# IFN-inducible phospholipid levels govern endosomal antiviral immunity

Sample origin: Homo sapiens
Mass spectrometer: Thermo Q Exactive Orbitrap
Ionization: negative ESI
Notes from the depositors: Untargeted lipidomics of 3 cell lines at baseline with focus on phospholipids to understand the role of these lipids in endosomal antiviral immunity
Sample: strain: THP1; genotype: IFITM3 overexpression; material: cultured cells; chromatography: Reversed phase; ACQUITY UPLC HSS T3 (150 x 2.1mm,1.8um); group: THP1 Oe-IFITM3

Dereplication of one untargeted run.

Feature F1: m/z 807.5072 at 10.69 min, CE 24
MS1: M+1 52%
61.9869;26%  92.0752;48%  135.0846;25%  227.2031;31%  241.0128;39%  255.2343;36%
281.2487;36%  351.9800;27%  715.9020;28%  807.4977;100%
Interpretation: Lipid: PI 14:0_18:1 (C41H77O13P, [M-H]-).
Peak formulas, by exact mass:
  807.4977 precursor
  281.2487 C18H33O2-
  255.2343 C16H31O2-
  241.0128 C6H10O8P-
  227.2031 C14H27O2-

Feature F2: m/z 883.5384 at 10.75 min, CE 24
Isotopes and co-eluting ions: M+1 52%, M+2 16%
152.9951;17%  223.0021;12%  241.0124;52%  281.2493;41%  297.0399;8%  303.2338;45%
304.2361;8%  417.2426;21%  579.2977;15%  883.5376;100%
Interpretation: Head-group and chain ions give phosphatidylinositol: PI 18:1_20:4, C47H81O13P, [M-H]-. Chain lengths come from the fragments; sn-positions and double-bond positions are open.
Peak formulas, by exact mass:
  883.5376 precursor
  417.2426 C21H38O6P-
  303.2338 C20H31O2-
  281.2493 C18H33O2-
  241.0124 C6H10O8P-
  223.0021 C6H8O7P-

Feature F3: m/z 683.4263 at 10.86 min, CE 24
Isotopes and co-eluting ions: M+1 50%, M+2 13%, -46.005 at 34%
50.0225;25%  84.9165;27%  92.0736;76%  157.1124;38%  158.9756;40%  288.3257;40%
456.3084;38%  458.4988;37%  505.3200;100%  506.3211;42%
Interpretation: Not annotated.

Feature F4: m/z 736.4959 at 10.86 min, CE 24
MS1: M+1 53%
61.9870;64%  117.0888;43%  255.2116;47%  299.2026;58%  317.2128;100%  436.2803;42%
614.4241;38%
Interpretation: The ion is C41H71NO8P-. Likely class: Glycerophospholipids. Estimated probability 0.93.
Peak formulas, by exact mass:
  614.4241 C40H56NO4-
  317.2128 C20H29O3-
  299.2026 C20H27O2-
  255.2116 C19H27-

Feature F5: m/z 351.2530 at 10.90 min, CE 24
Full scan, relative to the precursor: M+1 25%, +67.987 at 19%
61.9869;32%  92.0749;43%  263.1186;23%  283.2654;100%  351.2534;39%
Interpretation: The ion is C19H36NaO4-. Another ion of the same compound would help confirm this. Estimated probability 0.96.
Peak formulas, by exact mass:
  351.2534 precursor
  283.2654 C18H35O2-

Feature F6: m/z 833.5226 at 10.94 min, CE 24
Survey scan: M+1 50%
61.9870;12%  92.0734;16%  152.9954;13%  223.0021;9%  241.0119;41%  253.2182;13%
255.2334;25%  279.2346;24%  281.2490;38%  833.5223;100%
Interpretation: Lipid: PI 34:2 (C43H79O13P, [M-H]-).
Peak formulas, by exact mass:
  833.5223 precursor
  281.2490 C18H33O2-
  255.2334 C16H31O2-
  253.2182 C16H29O2-
  241.0119 C6H10O8P-
  223.0021 C6H8O7P-
  152.9954 C3H6O5P-

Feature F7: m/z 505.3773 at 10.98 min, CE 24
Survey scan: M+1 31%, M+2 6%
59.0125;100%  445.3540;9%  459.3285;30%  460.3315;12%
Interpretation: Unassigned.

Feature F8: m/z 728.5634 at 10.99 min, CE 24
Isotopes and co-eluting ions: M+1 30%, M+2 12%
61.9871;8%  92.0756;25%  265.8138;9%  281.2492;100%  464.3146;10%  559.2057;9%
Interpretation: Likely formula C41H80NO7P ([M-H]-, ion C41H79NO7P-). Likely class: Glycerophospholipids. Estimated probability 0.95.
Peak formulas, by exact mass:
  464.3146 C23H47NO6P-
  281.2492 C18H33O2-

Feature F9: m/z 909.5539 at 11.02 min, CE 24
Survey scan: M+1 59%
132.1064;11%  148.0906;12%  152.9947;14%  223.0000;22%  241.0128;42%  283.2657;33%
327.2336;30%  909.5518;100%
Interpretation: Fragments are those of a phosphatidylinositol. Mass fits PI 18:0_22:6, C49H83O13P, as [M-H]-. Double-bond positions are not determined.
Peak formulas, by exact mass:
  909.5518 precursor
  327.2336 C22H31O2-
  283.2657 C18H35O2-
  241.0128 C6H10O8P-
  148.0906 C10H12O-•

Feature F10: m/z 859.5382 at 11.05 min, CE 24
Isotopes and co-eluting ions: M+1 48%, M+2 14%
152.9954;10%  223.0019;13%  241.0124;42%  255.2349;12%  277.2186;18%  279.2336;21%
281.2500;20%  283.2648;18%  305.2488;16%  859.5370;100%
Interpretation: [M-H]- of PI 36:3, C45H81O13P (rule-based lipid annotation).
Peak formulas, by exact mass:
  859.5370 precursor
  305.2488 C20H33O2-
  283.2648 C18H35O2-
  281.2500 C18H33O2-
  279.2336 C18H31O2-
  277.2186 C18H29O2-
  241.0124 C6H10O8P-
  223.0019 C6H8O7P-
  152.9954 C3H6O5P-

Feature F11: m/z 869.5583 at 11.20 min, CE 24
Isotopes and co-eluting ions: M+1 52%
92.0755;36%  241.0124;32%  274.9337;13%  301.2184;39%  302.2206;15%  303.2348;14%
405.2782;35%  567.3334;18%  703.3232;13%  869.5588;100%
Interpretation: Likely formula C47H83O12P ([M-H]-, ion C47H82O12P-). Likely class: Glycerophospholipids. Estimated probability 1.00.
Peak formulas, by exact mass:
  869.5588 precursor
  405.2782 C21H42O5P-
  301.2184 C20H29O2-
  241.0124 C6H10O8P-

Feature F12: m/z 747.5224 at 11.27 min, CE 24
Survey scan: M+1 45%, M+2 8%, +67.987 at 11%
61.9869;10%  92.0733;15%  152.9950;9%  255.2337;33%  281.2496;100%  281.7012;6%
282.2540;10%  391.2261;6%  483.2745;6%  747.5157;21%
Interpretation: Fragments are those of a phosphatidylglycerol (or its isomer BMP). Mass fits PG 16:0_18:1, C40H77O10P, as [M-H]-.
Peak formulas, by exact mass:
  747.5157 precursor
  483.2745 C22H44O9P-
  391.2261 C19H36O6P-
  281.2496 C18H33O2-
  255.2337 C16H31O2-

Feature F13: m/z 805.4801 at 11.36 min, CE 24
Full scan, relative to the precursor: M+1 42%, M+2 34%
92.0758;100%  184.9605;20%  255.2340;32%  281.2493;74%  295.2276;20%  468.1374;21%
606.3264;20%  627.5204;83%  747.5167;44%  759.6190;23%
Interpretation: No annotation.

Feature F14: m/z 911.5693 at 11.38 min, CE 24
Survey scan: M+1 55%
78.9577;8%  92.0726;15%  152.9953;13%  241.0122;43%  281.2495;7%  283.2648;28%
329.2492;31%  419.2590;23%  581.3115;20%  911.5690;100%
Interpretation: [M-H]- of PI 18:0_22:5, C49H85O13P (rule-based lipid annotation).
Peak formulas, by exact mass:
  911.5690 precursor
  581.3115 C27H50O11P-
  419.2590 C28H35O3-
  329.2492 C22H33O2-
  283.2648 C18H35O2-
  281.2495 C18H33O2-
  241.0122 C6H10O8P-
  152.9953 C3H6O5P-

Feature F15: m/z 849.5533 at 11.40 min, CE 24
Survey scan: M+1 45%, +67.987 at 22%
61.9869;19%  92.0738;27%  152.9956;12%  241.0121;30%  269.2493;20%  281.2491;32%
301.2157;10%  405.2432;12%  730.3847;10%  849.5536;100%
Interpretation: Level 3: PI 17:0_18:1 | C44H83O13P | [M-H]-.
Peak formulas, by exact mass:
  849.5536 precursor
  405.2432 C27H33O3-
  281.2491 C18H33O2-
  269.2493 C17H33O2-
  241.0121 C6H10O8P-
  152.9956 C3H6O5P-

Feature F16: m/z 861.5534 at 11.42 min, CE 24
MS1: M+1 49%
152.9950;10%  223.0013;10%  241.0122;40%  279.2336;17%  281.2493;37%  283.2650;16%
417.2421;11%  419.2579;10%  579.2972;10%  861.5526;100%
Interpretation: [M-H]- of PI 36:2, C45H83O13P (rule-based lipid annotation).
Peak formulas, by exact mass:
  861.5526 precursor
  419.2579 C21H40O6P-
  417.2421 C21H38O6P-
  283.2650 C18H35O2-
  281.2493 C18H33O2-
  279.2336 C18H31O2-
  241.0122 C6H10O8P-
  223.0013 C6H8O7P-

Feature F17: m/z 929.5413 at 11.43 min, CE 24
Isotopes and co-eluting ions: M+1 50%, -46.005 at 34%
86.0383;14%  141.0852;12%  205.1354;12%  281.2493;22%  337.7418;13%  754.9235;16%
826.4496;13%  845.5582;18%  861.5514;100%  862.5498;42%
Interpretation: The ion is C46H83NaO15P-. Likely class: Glycerophospholipids. Another ion of the same compound would help confirm this. Estimated probability 0.95.
Peak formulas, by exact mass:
  845.5582 C45H82O12P-
  281.2493 C18H33O2-

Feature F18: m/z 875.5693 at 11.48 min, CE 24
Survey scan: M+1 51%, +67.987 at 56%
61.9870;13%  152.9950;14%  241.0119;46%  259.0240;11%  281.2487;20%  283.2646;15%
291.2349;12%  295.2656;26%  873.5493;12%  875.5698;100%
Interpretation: [M-H]- of PI 18:1_19:1, C46H85O13P (rule-based lipid annotation).
Peak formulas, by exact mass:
  875.5698 precursor
  295.2656 C19H35O2-
  283.2646 C18H35O2-
  281.2487 C18H33O2-
  241.0119 C6H10O8P-

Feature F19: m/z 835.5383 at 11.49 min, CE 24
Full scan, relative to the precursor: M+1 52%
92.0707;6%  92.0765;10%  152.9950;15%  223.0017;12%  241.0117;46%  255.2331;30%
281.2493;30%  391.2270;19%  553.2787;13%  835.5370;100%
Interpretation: Level 3: PI 16:0_18:1 | C43H81O13P | [M-H]-.
Peak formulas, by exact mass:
  835.5370 precursor
  553.2787 C25H46O11P-
  391.2270 C19H36O6P-
  281.2493 C18H33O2-
  255.2331 C16H31O2-
  241.0117 C6H10O8P-
  223.0017 C6H8O7P-

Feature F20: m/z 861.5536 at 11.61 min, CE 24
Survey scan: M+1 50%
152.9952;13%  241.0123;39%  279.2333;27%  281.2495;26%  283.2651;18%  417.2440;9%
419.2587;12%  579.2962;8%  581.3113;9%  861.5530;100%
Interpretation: Level 3: PI 36:2 | C45H83O13P | [M-H]-.
Peak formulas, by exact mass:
  861.5530 precursor
  581.3113 C27H50O11P-
  579.2962 C27H48O11P-
  419.2587 C21H40O6P-
  417.2440 C28H33O3-
  283.2651 C18H35O2-
  281.2495 C18H33O2-
  279.2333 C18H31O2-
  241.0123 C6H10O8P-
  152.9952 C3H6O5P-

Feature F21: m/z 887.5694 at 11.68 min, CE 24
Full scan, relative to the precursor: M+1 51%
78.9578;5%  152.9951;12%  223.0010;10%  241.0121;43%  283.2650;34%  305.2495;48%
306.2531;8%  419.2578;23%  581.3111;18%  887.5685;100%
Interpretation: Lipid: PI 18:0_20:3 (C47H85O13P, [M-H]-).
Peak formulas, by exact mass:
  887.5685 precursor
  581.3111 C27H50O11P-
  419.2578 C21H40O6P-
  305.2495 C20H33O2-
  283.2650 C18H35O2-
  241.0121 C6H10O8P-
  223.0010 C6H8O7P-

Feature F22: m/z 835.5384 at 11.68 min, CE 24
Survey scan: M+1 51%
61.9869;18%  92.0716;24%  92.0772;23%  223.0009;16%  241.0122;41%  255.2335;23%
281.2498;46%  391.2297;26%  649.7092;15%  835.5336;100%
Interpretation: Lipid: PI 16:0_18:1 (C43H81O13P, [M-H]-).
Peak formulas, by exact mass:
  835.5336 precursor
  391.2297 C26H31O3-
  281.2498 C18H33O2-
  255.2335 C16H31O2-
  241.0122 C6H10O8P-
  223.0009 C6H8O7P-

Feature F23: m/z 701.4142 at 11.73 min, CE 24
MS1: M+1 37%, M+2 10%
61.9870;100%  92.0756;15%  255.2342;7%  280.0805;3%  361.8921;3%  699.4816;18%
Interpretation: No annotation.

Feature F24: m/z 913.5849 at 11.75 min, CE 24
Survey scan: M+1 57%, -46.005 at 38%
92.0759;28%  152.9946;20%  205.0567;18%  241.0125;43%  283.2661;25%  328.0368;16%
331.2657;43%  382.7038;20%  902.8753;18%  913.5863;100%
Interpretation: [M-H]- of PI 18:0_22:4, C49H87O13P (rule-based lipid annotation).
Peak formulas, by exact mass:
  913.5863 precursor
  331.2657 C22H35O2-
  328.0368 C13H13O8P-•
  241.0125 C6H10O8P-

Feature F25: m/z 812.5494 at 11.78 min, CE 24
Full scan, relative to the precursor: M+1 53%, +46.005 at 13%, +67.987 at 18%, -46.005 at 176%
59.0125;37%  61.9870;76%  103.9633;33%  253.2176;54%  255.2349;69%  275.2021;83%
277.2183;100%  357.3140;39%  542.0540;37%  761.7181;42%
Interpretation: Unassigned.

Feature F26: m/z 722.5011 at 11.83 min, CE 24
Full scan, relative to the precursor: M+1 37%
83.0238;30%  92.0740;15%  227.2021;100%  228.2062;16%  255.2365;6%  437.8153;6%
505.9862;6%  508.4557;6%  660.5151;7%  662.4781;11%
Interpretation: Fragments are those of a phosphatidylcholine. Mass fits PC 14:0_14:0, C36H72NO8P, as [M+HCOO]-.
Peak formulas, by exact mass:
  662.4781 C35H69NO8P-
  227.2021 C14H27O2-

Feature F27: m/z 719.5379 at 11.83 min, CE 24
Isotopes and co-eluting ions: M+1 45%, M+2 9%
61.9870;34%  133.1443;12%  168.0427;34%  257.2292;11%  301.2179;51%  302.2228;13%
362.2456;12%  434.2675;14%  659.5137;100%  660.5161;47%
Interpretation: Level 3: SM 32:1;O2 | C37H75N2O6P | [M+HCOO]-.
Peak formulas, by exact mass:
  659.5137 C36H72N2O6P-
  434.2675 C21H41NO6P-
  301.2179 C20H29O2-
  168.0427 C4H11NO4P-

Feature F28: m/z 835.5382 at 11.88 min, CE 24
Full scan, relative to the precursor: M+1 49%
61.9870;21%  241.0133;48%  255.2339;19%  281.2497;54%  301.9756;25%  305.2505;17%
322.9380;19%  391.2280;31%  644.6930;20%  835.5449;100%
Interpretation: Head-group and chain ions give phosphatidylinositol: PI 16:0_18:1, C43H81O13P, [M-H]-.
Peak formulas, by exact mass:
  835.5449 precursor
  391.2280 C26H31O3-
  281.2497 C18H33O2-
  255.2339 C16H31O2-
  241.0133 C6H10O8P-

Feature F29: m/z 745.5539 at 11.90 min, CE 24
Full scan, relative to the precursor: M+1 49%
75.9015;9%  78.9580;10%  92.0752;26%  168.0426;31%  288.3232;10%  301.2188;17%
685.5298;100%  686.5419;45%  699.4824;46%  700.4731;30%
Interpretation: Lipid: SM 34:2;O2 (C39H77N2O6P, [M+HCOO]-).
Peak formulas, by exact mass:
  685.5298 C38H74N2O6P-
  301.2188 C20H29O2-
  168.0426 C4H11NO4P-

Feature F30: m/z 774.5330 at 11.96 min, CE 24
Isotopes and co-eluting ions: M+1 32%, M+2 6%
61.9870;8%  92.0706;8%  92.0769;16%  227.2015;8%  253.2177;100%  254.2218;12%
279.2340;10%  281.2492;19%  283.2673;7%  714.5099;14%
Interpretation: Head-group and chain ions give phosphatidylcholine: PC 16:1_16:1, C40H76NO8P, [M+HCOO]-. Double-bond positions are not determined.
Peak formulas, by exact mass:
  714.5099 C39H73NO8P-
  281.2492 C18H33O2-
  279.2340 C18H31O2-
  253.2177 C16H29O2-
  227.2015 C14H27O2-

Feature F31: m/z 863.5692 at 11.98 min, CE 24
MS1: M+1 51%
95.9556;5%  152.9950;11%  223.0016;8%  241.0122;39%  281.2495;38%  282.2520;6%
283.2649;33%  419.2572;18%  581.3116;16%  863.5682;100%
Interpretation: [M-H]- of PI 18:0_18:1, C45H85O13P (rule-based lipid annotation).
Peak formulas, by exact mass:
  863.5682 precursor
  581.3116 C27H50O11P-
  419.2572 C21H40O6P-
  283.2649 C18H35O2-
  281.2495 C18H33O2-
  241.0122 C6H10O8P-
  223.0016 C6H8O7P-

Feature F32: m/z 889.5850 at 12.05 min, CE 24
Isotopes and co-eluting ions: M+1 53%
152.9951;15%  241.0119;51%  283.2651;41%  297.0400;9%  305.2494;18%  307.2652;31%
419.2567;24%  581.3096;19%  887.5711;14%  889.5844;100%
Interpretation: Fragments are those of a phosphatidylinositol. Mass fits PI 18:0_20:2, C47H87O13P, as [M-H]-.
Peak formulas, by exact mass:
  889.5844 precursor
  581.3096 C27H50O11P-
  419.2567 C21H40O6P-
  307.2652 C20H35O2-
  305.2494 C20H33O2-
  283.2651 C18H35O2-
  241.0119 C6H10O8P-

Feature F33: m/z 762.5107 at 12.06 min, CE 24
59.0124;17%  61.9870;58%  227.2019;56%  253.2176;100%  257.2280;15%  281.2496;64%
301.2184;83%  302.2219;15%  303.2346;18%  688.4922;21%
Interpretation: The ion is C43H73NO8P-. Likely class: Glycerophospholipids. Estimated probability 0.98.
Peak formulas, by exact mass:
  301.2184 C20H29O2-
  281.2496 C18H33O2-
  257.2280 C19H29-
  253.2176 C16H29O2-
  227.2019 C14H27O2-

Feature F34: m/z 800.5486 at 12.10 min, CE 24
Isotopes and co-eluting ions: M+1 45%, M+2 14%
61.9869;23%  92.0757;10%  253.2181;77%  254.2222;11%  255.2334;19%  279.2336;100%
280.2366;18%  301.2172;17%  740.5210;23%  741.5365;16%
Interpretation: Level 3: PC 16:1_18:2 | C42H78NO8P | [M+HCOO]-.
Peak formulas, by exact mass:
  301.2172 C20H29O2-
  279.2336 C18H31O2-
  255.2334 C16H31O2-
  253.2181 C16H29O2-

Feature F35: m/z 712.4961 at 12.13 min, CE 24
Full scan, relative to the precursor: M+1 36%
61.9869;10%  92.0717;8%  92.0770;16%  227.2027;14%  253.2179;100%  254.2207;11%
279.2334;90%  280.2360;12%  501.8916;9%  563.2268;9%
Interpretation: Likely formula C39H72NO8P ([M-H]-, ion C39H71NO8P-). Likely class: Glycerophospholipids. Estimated probability 0.93.
Peak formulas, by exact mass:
  279.2334 C18H31O2-
  253.2179 C16H29O2-
  227.2027 C14H27O2-
  92.0717 C3H10NO2-

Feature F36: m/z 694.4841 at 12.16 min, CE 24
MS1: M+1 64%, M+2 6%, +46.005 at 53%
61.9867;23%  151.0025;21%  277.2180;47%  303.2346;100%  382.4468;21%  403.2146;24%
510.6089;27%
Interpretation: The ion is C39H69NO7P-. Another ion of the same compound would help confirm this. Estimated probability 0.93.
Peak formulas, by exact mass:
  403.2146 C19H34NO6P-•
  277.2180 C18H29O2-

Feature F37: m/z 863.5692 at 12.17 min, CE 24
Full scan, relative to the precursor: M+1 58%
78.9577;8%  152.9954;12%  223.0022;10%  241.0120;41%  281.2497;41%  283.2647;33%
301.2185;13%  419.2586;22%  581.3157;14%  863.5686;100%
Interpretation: [M-H]- of PI 18:0_18:1, C45H85O13P (rule-based lipid annotation).
Peak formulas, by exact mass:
  863.5686 precursor
  419.2586 C21H40O6P-
  301.2185 C20H29O2-
  283.2647 C18H35O2-
  281.2497 C18H33O2-
  241.0120 C6H10O8P-
  223.0022 C6H8O7P-
  152.9954 C3H6O5P-

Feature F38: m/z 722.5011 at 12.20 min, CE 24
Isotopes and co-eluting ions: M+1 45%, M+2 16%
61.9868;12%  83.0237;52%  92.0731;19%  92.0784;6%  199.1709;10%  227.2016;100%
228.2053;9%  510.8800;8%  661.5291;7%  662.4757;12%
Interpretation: Lipid: PC 14:0_14:0 (C36H72NO8P, [M+HCOO]-).
Peak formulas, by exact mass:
  227.2016 C14H27O2-
  199.1709 C12H23O2-
